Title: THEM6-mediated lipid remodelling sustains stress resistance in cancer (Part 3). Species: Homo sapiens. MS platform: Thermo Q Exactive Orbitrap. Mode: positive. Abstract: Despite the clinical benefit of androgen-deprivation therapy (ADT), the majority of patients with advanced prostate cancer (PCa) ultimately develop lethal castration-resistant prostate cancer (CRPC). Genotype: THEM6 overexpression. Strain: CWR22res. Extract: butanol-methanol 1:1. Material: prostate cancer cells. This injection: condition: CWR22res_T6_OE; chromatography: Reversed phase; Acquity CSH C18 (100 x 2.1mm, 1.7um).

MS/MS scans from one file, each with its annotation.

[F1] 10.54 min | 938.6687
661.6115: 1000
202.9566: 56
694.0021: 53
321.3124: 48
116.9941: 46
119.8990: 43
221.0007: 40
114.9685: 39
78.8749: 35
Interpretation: PI 40:1, C49H93O13P, [M+NH4]+; phosphatidylinositol by its class-specific fragments.
Peak assignments: 661.6115: C43H81O4+

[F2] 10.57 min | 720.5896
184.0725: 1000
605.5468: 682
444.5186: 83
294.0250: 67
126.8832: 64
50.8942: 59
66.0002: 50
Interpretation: [M+H]+ of PC O-32:0, C40H82NO7P (rule-based lipid annotation).
Peak assignments: 184.0725: C5H15NO4P+; 605.5468: C39H73O4+ (loss of CH10NO3P)

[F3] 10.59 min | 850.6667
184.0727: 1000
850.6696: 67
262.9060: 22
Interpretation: ether phosphatidylcholine; PC O-42:5; C50H92NO7P; [M+H]+.
Peak assignments: 184.0727: C5H15NO4P+; 850.6696: C50H93NO7P+ precursor

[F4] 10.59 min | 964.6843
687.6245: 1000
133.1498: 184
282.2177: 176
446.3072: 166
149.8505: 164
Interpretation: Fragments are those of a phosphatidylinositol. Mass fits PI 42:2, C51H95O13P, as [M+NH4]+.
Peak assignments: 282.2177: C13H33NO3P+; 687.6245: C45H83O4+

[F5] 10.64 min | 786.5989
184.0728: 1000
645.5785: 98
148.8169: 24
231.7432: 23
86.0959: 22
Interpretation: The ion is C44H85NO8P+.
Peak assignments: 184.0728: C5H15NO4P+; 645.5785: C42H77O4+ (loss of C2H8NO4P)

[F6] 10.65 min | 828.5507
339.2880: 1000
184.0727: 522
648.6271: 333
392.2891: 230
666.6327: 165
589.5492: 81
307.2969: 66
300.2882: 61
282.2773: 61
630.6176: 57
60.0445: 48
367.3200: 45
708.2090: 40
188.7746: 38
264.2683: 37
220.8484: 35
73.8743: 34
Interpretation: PC 40:9, C48H78NO8P, [M+H]+; phosphatidylcholine by its class-specific fragments.
Peak assignments: 60.0445: C2H6NO+; 184.0727: C5H15NO4P+; 282.2773: C18H36NO+; 300.2882: C18H38NO2+; 339.2880: C21H39O3+; 367.3200: C23H43O3+; 392.2891: C24H40O4+•

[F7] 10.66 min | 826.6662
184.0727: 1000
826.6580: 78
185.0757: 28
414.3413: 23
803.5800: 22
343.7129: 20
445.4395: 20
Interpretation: ether phosphatidylcholine; PC O-40:3; C48H92NO7P; [M+H]+.
Peak assignments: 184.0727: C5H15NO4P+; 826.6580: C48H93NO7P+ precursor

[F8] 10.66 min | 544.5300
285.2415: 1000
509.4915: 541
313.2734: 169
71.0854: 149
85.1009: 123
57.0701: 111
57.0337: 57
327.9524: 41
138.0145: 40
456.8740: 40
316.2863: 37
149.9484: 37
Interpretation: Ion C33H70NO4+, likely [M+NH4]+ of C33H66O4; structure open.
Peak assignments: 57.0337: C3H5O+; 57.0701: C4H9+; 71.0854: C5H11+; 85.1009: C6H13+; 285.2415: C17H33O3+; 509.4915: C33H65O3+ (loss of H2O + NH3)

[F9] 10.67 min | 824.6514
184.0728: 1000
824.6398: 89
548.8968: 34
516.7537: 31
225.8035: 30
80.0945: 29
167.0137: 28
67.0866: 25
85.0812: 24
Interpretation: Level 3: PC O-40:4 | C48H90NO7P | [M+H]+.
Peak assignments: 184.0728: C5H15NO4P+

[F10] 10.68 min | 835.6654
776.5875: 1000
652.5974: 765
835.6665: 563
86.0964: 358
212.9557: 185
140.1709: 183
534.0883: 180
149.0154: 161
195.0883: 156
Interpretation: [M+Na]+ of SM 42:2;O2, C47H93N2O6P.
Peak assignments: 86.0964: C5H12N+; 776.5875: C44H84NNaO6P+ (loss of C3H9N); 835.6665: C47H93N2NaO6P+ precursor

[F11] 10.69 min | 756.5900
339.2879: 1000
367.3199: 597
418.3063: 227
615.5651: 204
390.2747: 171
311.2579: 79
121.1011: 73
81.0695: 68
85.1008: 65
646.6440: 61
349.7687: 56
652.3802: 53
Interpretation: [M+H]+ of PE O-38:3, C43H82NO7P.
Peak assignments: 81.0695: C6H9+; 85.1008: C6H13+; 121.1011: C9H13+; 311.2579: C19H35O3+; 339.2879: C21H39O3+; 367.3199: C23H43O3+; 390.2747: C20H41NO4P+; 418.3063: C22H45NO4P+

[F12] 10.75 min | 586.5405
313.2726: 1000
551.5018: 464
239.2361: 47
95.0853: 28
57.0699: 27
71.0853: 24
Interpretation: Lipid: DG 16:0_16:0 (C35H68O5, [M+NH4]+). The spectrum gives chain length, not branching or attachment site.
Peak assignments: 239.2361: C16H31O+; 313.2726: C19H37O3+; 551.5018: C35H67O4+ (loss of H2O + NH3)

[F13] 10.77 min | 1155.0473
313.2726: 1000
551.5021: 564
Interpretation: Ion formula probably C70H140NO10+.
Peak assignments: 313.2726: C19H37O3+

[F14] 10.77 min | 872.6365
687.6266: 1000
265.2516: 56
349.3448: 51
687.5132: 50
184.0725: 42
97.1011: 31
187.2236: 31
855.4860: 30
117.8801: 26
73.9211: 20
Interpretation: Lipid: PS 42:2 (C48H90NO10P, [M+H]+).
Peak assignments: 265.2516: C18H33O+; 349.3448: C24H45O+; 687.5132: C35H76O10P+ (loss of C13H15N); 687.6266: C45H83O4+ (loss of C3H8NO6P)

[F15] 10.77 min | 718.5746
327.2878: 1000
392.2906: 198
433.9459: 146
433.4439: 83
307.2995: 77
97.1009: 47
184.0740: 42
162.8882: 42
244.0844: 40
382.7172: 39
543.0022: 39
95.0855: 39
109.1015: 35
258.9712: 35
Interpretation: Ion C40H81NO7P+, likely [M+H]+ of C40H80NO7P; structure open. Class: Glycerophospholipids.
Peak assignments: 97.1009: C7H13+; 307.2995: C21H39O+; 327.2878: C20H39O3+; 392.2906: C20H43NO4P+

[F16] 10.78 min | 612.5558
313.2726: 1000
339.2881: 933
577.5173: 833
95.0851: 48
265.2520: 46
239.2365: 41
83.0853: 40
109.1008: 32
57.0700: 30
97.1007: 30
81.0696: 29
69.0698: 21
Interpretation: Fragments are those of a diacylglycerol. Mass fits DG 16:0_18:1, C37H70O5, as [M+NH4]+.
Peak assignments: 95.0851: C7H11+; 239.2365: C16H31O+; 265.2520: C18H33O+; 313.2726: C19H37O3+; 339.2881: C21H39O3+; 577.5173: C37H69O4+ (loss of H2O + NH3)

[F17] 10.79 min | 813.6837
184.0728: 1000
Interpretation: [M+H]+ of SM 42:2;O2, C47H93N2O6P.
Peak assignments: 184.0728: C5H15NO4P+

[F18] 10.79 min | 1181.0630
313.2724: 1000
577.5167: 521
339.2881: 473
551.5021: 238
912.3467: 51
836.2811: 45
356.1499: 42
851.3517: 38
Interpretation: No annotation.
